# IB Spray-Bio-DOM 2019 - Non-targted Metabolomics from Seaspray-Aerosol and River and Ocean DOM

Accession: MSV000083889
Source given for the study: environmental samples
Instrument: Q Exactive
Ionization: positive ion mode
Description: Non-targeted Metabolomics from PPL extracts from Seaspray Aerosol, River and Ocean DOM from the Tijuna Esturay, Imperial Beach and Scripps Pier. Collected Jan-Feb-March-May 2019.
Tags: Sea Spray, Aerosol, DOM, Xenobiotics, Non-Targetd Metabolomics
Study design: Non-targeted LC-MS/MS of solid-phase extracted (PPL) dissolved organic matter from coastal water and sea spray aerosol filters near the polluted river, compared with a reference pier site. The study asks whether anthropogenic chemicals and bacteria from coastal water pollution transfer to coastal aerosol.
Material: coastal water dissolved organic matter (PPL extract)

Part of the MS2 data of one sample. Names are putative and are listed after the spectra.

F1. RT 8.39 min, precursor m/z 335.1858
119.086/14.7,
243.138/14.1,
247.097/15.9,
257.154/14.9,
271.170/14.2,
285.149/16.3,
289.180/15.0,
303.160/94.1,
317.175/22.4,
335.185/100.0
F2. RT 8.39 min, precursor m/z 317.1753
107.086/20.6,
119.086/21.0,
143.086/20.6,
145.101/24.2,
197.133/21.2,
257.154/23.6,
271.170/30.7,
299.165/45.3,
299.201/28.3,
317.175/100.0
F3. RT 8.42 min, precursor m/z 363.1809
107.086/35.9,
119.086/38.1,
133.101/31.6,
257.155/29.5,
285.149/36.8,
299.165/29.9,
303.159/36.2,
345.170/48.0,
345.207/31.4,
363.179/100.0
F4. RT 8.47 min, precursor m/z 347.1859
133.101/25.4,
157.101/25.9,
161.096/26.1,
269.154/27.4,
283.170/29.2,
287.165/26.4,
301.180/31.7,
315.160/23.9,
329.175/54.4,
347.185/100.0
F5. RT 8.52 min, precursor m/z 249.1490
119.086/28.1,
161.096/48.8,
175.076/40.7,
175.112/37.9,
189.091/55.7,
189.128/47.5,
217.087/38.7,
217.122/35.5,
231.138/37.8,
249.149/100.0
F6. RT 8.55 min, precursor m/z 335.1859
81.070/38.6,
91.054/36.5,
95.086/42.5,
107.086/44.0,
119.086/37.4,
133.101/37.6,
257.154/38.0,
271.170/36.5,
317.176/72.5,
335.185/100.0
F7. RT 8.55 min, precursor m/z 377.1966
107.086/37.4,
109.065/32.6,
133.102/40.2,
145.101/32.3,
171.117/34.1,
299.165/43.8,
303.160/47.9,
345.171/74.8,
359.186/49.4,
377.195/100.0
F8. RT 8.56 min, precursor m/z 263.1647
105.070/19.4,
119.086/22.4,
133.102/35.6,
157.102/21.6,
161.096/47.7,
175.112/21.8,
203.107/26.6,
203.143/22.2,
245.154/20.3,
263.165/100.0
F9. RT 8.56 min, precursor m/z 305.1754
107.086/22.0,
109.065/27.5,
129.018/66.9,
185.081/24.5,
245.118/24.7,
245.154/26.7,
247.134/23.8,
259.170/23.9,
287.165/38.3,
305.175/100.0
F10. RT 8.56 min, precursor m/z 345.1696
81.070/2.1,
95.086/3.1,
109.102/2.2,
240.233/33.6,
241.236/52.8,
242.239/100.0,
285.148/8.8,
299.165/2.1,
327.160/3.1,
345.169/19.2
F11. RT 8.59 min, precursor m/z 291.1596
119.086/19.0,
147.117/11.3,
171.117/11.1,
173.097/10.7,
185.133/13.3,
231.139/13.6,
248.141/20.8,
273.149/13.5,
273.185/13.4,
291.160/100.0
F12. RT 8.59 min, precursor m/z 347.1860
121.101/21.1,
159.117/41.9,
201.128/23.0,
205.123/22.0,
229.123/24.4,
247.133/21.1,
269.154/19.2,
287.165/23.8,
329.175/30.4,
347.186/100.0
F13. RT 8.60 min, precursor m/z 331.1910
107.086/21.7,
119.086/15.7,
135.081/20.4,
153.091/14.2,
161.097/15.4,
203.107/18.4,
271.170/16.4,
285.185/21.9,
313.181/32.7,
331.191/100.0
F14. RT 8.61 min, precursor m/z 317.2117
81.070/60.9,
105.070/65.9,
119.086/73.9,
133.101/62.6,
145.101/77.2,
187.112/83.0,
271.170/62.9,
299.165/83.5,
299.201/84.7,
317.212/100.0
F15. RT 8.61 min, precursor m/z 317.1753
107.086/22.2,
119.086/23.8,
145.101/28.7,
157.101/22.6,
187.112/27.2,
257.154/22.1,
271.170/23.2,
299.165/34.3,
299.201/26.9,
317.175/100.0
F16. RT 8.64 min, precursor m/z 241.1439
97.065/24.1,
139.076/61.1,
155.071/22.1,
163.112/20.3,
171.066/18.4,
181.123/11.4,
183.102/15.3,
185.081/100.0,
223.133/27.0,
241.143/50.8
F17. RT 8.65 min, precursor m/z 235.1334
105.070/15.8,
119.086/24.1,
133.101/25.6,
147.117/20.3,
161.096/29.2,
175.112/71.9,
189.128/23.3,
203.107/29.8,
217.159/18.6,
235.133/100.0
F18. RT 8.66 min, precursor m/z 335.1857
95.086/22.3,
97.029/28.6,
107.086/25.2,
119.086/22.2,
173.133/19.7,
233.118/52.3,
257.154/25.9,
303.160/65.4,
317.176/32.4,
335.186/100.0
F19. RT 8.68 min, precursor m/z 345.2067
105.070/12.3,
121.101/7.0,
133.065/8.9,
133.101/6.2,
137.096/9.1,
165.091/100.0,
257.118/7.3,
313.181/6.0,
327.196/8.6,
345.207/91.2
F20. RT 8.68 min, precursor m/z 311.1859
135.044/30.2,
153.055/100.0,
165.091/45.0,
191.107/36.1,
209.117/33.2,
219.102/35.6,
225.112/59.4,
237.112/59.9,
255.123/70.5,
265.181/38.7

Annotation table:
F1 (335.1858): Ion formula C19H27O5+; adduct and structure open.
Peak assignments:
- 119.086 C9H11+
- 243.138 C16H19O2+
- 247.097 C14H15O4+
- 257.154 C17H21O2+
- 271.170 C18H23O2+
- 285.149 C18H21O3+
- 289.180 C18H25O3+
- 303.160 C18H23O4+
- 317.175 C19H25O4+
- 335.185 C19H27O5+ precursor
F2 (317.1753): Ion formula C19H25O4+; adduct and structure open.
Peak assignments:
- 107.086 C8H11+
- 119.086 C9H11+
- 143.086 C11H11+
- 145.101 C11H13+
- 197.133 C15H17+
- 257.154 C17H21O2+
- 271.170 C18H23O2+
- 299.165 C19H23O3+
- 317.175 C19H25O4+ precursor
F3 (363.1809): Likely formula C20H26O6 ([M+H]+, ion C20H27O6+).
Peak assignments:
- 107.086 C8H11+
- 119.086 C9H11+
- 133.101 C10H13+
- 257.155 C17H21O2+
- 285.149 C18H21O3+
- 299.165 C19H23O3+
- 303.159 C18H23O4+
- 345.170 C20H25O5+
- 363.179 C20H27O6+ precursor
F4 (347.1859): Ion formula C20H27O5+; adduct and structure open.
Peak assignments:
- 133.101 C10H13+
- 157.101 C12H13+
- 161.096 C11H13O+
- 269.154 C18H21O2+
- 283.170 C19H23O2+
- 287.165 C18H23O3+
- 301.180 C19H25O3+
- 315.160 C19H23O4+
- 329.175 C20H25O4+
- 347.185 C20H27O5+ precursor
F5 (249.1490): Ion formula C15H21O3+; adduct and structure open.
Peak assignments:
- 119.086 C9H11+
- 161.096 C11H13O+
- 175.076 C11H11O2+
- 175.112 C12H15O+
- 189.091 C12H13O2+
- 189.128 C13H17O+
- 217.122 C14H17O2+
- 231.138 C15H19O2+
- 249.149 C15H21O3+ precursor
F6 (335.1859): Ion formula C19H27O5+; adduct and structure open.
Peak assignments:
- 81.070 C6H9+
- 91.054 C7H7+
- 95.086 C7H11+
- 107.086 C8H11+
- 119.086 C9H11+
- 133.101 C10H13+
- 257.154 C17H21O2+
- 271.170 C18H23O2+
- 317.176 C19H25O4+
- 335.185 C19H27O5+ precursor
F7 (377.1966): Likely formula C21H28O6 ([M+H]+, ion C21H29O6+).
Peak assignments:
- 107.086 C8H11+
- 109.065 C7H9O+
- 133.102 C10H13+
- 145.101 C11H13+
- 171.117 C13H15+
- 299.165 C19H23O3+
- 303.160 C18H23O4+
- 345.171 C20H25O5+
- 359.186 C21H27O5+
- 377.195 C21H29O6+ precursor
F8 (263.1647): Ion formula C16H23O3+; adduct and structure open.
Peak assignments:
- 105.070 C8H9+
- 119.086 C9H11+
- 133.102 C10H13+
- 157.102 C12H13+
- 161.096 C11H13O+
- 175.112 C12H15O+
- 203.107 C13H15O2+
- 203.143 C14H19O+
- 245.154 C16H21O2+
- 263.165 C16H23O3+ precursor
F9 (305.1754): Ion formula C18H25O4+; adduct and structure open.
Peak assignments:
- 107.086 C8H11+
- 109.065 C7H9O+
- 129.018 C5H5O4+
- 185.081 C9H13O4+
- 245.118 C15H17O3+
- 245.154 C16H21O2+
- 247.134 C15H19O3+
- 259.170 C17H23O2+
- 287.165 C18H23O3+
- 305.175 C18H25O4+ precursor
F10 (345.1696): Unassigned.
F11 (291.1596): Ion formula C17H23O4+; adduct and structure open.
Peak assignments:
- 119.086 C9H11+
- 147.117 C11H15+
- 171.117 C13H15+
- 173.097 C12H13O+
- 185.133 C14H17+
- 231.139 C15H19O2+
- 248.141 C15H20O3+•
- 273.149 C17H21O3+
- 291.160 C17H23O4+ precursor
F12 (347.1860): Ion formula C20H27O5+; adduct and structure open.
Peak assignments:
- 121.101 C9H13+
- 159.117 C12H15+
- 201.128 C14H17O+
- 205.123 C13H17O2+
- 229.123 C15H17O2+
- 247.133 C15H19O3+
- 269.154 C18H21O2+
- 287.165 C18H23O3+
- 329.175 C20H25O4+
- 347.186 C20H27O5+ precursor
F13 (331.1910): Ion formula C20H27O4+; adduct and structure open.
Peak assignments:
- 107.086 C8H11+
- 119.086 C9H11+
- 135.081 C9H11O+
- 153.091 C9H13O2+
- 161.097 C11H13O+
- 203.107 C13H15O2+
- 271.170 C18H23O2+
- 285.185 C19H25O2+
- 313.181 C20H25O3+
- 331.191 C20H27O4+ precursor
F14 (317.2117): Ion formula C20H29O3+; adduct and structure open.
Peak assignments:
- 81.070 C6H9+
- 105.070 C8H9+
- 119.086 C9H11+
- 133.101 C10H13+
- 145.101 C11H13+
- 187.112 C13H15O+
- 271.170 C18H23O2+
- 299.201 C20H27O2+
- 317.212 C20H29O3+ precursor
F15 (317.1753): Ion formula C19H25O4+; adduct and structure open.
Peak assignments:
- 107.086 C8H11+
- 119.086 C9H11+
- 145.101 C11H13+
- 157.101 C12H13+
- 187.112 C13H15O+
- 257.154 C17H21O2+
- 271.170 C18H23O2+
- 299.165 C19H23O3+
- 317.175 C19H25O4+ precursor
F16 (241.1439): Likely formula C13H20O4 ([M+H]+, ion C13H21O4+).
Peak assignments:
- 97.065 C6H9O+
- 139.076 C8H11O2+
- 155.071 C8H11O3+
- 163.112 C11H15O+
- 171.066 C8H11O4+
- 181.123 C11H17O2+
- 183.102 C10H15O3+
- 185.081 C9H13O4+
- 223.133 C13H19O3+
- 241.143 C13H21O4+ precursor
F17 (235.1334): Ion formula C14H19O3+; adduct and structure open.
Peak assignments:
- 105.070 C8H9+
- 119.086 C9H11+
- 133.101 C10H13+
- 147.117 C11H15+
- 161.096 C11H13O+
- 175.112 C12H15O+
- 189.128 C13H17O+
- 203.107 C13H15O2+
- 235.133 C14H19O3+ precursor
F18 (335.1857): Ion formula C19H27O5+; adduct and structure open.
Peak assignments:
- 95.086 C7H11+
- 97.029 C5H5O2+
- 107.086 C8H11+
- 119.086 C9H11+
- 173.133 C13H17+
- 233.118 C14H17O3+
- 257.154 C17H21O2+
- 303.160 C18H23O4+
- 317.176 C19H25O4+
- 335.186 C19H27O5+ precursor
F19 (345.2067): Ion formula C21H29O4+; adduct and structure open.
Peak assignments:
- 105.070 C8H9+
- 121.101 C9H13+
- 133.065 C9H9O+
- 133.101 C10H13+
- 137.096 C9H13O+
- 165.091 C10H13O2+
- 257.118 C16H17O3+
- 313.181 C20H25O3+
- 327.196 C21H27O3+
- 345.207 C21H29O4+ precursor
F20 (311.1859): Ion formula C17H27O5+; adduct and structure open.
Peak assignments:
- 135.044 C8H7O2+
- 153.055 C8H9O3+
- 165.091 C10H13O2+
- 191.107 C12H15O2+
- 209.117 C12H17O3+
- 225.112 C12H17O4+
- 237.112 C13H17O4+
- 255.123 C13H19O5+
- 265.181 C16H25O3+
